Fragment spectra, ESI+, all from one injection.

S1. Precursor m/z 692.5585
(184.077 100%)(C12H10NO+) (86.103 27%) (125.005 18%) (185.080 6%)
What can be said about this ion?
Lipid PC O-30:0 (C38H78NO7P, [M+H]+); chains and positions are not fixed. (p = 0.98). Elutes at 5.8 min.

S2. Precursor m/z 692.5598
(184.077 100%)(C12H10NO+) (86.103 25%) (125.006 21%) (185.082 4%)
What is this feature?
Lipid PC O-30:0 (C38H78NO7P, [M+H]+); chains and positions are not fixed. (p = 0.98). Elutes at 5.8 min.

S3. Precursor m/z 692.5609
(184.078 100%)(C12H10NO+) (125.006 22%) (86.103 19%) (185.079 6%)
What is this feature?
Lipid PC O-30:0 (C38H78NO7P, [M+H]+); chains and positions are not fixed. (p = 0.98). Elutes at 5.8 min.

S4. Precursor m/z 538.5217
(264.271 100%)(C18H34N+) (82.072 22%) (265.274 20%) (536.611 15%) (252.271 10%)(C17H34N+) (520.515 9%)(C34H66NO2+ loss of H2O) (282.279 9%)(C18H36NO+) (96.087 8%) (81.076 5%) (95.091 5%) (79.061 5%) (253.276 5%) (93.076 4%)
Best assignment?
Head-group and chain ions give ceramide: Cer 18:1;O2/16:0, C34H67NO3, [M+H]+. Elutes at 6.0 min.

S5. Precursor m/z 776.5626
(184.077 100%)(C12H10NO+) (86.103 28%) (125.005 23%) (185.081 7%)
Identity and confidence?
Ion formula probably C45H79NO7P+. Elutes at 6.0 min.

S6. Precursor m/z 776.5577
(184.077 100%)(C12H10NO+) (86.103 28%) (125.005 21%) (185.081 8%)
What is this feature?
Ion formula probably C45H79NO7P+. Elutes at 6.0 min.

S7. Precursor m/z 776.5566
(184.077 100%)(C12H10NO+) (86.103 33%) (125.005 21%) (185.080 10%) (146.987 5%)
What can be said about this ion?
Ion formula probably C45H79NO7P+. Elutes at 6.0 min.

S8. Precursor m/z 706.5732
(184.078 100%)(C12H10NO+) (86.103 23%) (125.005 20%) (185.081 8%)
Best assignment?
Ion C39H81NO7P+, likely [M+H]+ of C39H80NO7P; structure open. Class: Glycerophospholipids. (p = 0.91). Elutes at 6.3 min.

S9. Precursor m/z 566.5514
(264.271 100%)(C18H34N+) (82.073 28%) (265.273 16%) (282.282 12%)(C18H36NO+) (252.273 10%) (96.087 6%) (95.093 4%) (564.654 4%)
What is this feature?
Cer 18:1;O2/18:0, C36H71NO3, [M+H]+; ceramide by its class-specific fragments. Elutes at 6.3 min.

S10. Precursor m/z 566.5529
(264.271 100%)(C18H34N+) (265.275 30%) (82.071 19%) (282.283 14%) (252.268 13%) (79.062 10%) (93.077 9%) (95.092 6%) (81.076 5%) (253.277 4%)
What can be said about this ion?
ceramide; Cer 18:1;O2/18:0; C36H71NO3; [M+H]+. Elutes at 6.3 min.

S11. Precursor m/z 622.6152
(264.272 100%)(C18H34N+) (236.240 37%)(C16H30N+) (82.072 26%) (265.275 20%) (282.282 10%)(C18H36NO+) (250.255 10%)(C17H32N+) (237.243 10%) (93.076 9%) (96.089 9%) (252.270 8%)(C17H34N+) (81.076 7%) (109.106 7%) (224.241 6%) (107.094 6%)
Best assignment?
[M+H]+ of Cer 40:1;O2, C40H79NO3 (rule-based lipid annotation). Elutes at 7.2 min.

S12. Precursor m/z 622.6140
(264.271 100%)(C18H34N+) (236.240 37%)(C16H30N+) (82.072 28%) (265.278 22%) (282.279 14%)(C18H36NO+) (81.077 8%) (252.270 8%)(C17H34N+) (93.076 7%) (95.093 6%) (96.088 6%) (250.257 6%) (237.243 5%)
What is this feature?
Cer 40:1;O2, C40H79NO3, [M+H]+; ceramide by its class-specific fragments. Elutes at 7.3 min.

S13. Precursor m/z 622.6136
(264.271 100%)(C18H34N+) (236.242 30%) (82.070 20%) (265.274 19%) (282.280 17%)(C18H36NO+) (81.077 12%) (96.086 12%) (95.092 9%) (250.254 8%)(C17H32N+) (237.244 8%) (252.267 8%) (93.074 7%) (79.061 5%) (109.107 5%)
Annotation?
ceramide; Cer 18:1;O2/22:0; C40H79NO3; [M+H]+. Elutes at 7.3 min.

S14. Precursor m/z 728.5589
(184.076 100%)(C12H10NO+) (685.436 32%) (125.007 29%) (337.275 22%)(C21H37O3+) (86.104 21%) (339.294 15%) (95.092 14%) (83.093 13%) (79.062 12%) (686.441 11%) (392.295 10%) (364.262 8%) (107.091 8%) (97.074 8%)
Identity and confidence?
Ion formula C41H79NO7P+; adduct and structure open. (p = 0.93). Elutes at 7.4 min.

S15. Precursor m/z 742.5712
(184.077 100%)(C12H10NO+) (86.103 28%) (125.006 22%) (185.079 6%) (683.504 5%)(C37H73NaO7P+ loss of C3H9N)
What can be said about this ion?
Ion formula C40H82NNaO7P+; adduct and structure open. This ion alone may not settle the call. (p = 0.95). Elutes at 7.5 min.

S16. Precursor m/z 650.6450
(264.271 100%)(C18H34N+) (82.072 19%) (265.274 16%) (282.279 11%)(C18H36NO+) (252.272 8%)(C17H34N+) (93.076 7%) (250.256 5%)(C17H32N+) (83.093 4%) (95.091 4%) (632.631 4%)
Identity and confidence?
Lipid: Cer 18:1;O2/24:0 (C42H83NO3, [M+H]+). Elutes at 7.6 min.

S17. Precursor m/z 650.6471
(264.271 100%)(C18H34N+) (82.072 23%) (265.274 21%) (236.241 15%)(C16H30N+) (282.280 13%)(C18H36NO+) (250.256 11%)(C17H32N+) (252.274 11%) (81.077 7%) (95.092 7%) (632.635 5%)(C42H82NO2+ loss of H2O) (79.061 5%)
Identity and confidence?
Fragments are those of a ceramide. Mass fits Cer 18:1;O2/24:0, C42H83NO3, as [M+H]+. Elutes at 7.6 min.

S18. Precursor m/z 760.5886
(184.077 100%)(C12H10NO+) (86.103 22%) (125.005 21%) (185.081 6%)
Which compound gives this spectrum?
Ion C42H83NO8P+, likely [M+H]+ of C42H82NO8P; structure open. Class: Glycerophospholipids. (p = 0.94). Elutes at 7.8 min.

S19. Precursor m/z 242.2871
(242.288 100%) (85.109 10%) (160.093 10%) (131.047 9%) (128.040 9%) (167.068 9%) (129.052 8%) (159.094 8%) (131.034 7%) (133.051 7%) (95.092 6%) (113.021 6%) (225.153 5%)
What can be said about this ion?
No confident match or formula. Elutes at 8.0 min.

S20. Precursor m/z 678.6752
(264.271 100%)(C18H34N+) (282.281 19%)(C18H36NO+) (82.073 15%) (250.255 11%)(C17H32N+) (265.271 11%) (252.267 10%) (660.662 9%) (81.078 5%) (83.093 4%) (661.670 4%)
Which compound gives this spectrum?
Fragments are those of a ceramide. Mass fits Cer 18:1;O2/26:0, C44H87NO3, as [M+H]+. Elutes at 8.2 min.

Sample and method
Species: Mus musculus
Acquired on: impact
Sample: time: 8 weeks post-infection; treatment: Leishmania major infection; material: ear tissue, lesion site or matched center; extract: organic (dichloromethane:methanol 3:1)
Project: Leishmania major ear infection Apr 2017
Accession: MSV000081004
